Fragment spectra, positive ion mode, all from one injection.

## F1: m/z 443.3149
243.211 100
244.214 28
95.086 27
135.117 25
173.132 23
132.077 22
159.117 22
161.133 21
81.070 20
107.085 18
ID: Ion formula C28H43O4+; adduct and structure open. (p = 0.99). Elutes at 3.6 min.

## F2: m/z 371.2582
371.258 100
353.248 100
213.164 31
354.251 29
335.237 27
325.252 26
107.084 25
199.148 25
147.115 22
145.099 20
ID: Ion formula C24H35O3+; adduct and structure open. Likely class: Steroids and steroid derivatives. May be an in-source fragment. (p = 1.00). Elutes at 3.5 min.

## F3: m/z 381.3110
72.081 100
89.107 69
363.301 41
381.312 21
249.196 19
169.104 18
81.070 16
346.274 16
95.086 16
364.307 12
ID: Ion C22H41N2O3+, likely [M+H]+ of C22H40N2O3; structure open. (p = 0.80). Elutes at 3.5 min.
Ranked candidates for C22H40N2O3 [M+H]+: CCCCCC(O)C=CC1CCC(=O)C1CCCCC(=O)NCCCCN (in silico) (11%) | something else (89%)

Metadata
Organism or sample type: Mus musculus
Instrument: Q Exactive
Study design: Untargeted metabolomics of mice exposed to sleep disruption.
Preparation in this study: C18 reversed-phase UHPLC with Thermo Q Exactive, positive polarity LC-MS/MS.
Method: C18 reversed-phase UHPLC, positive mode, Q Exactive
Strain: C57BL/6N
Treatment: sleep disruption (group not specified)
Data set: ONR MouseStudy
Tags: Sleep disruption
Repository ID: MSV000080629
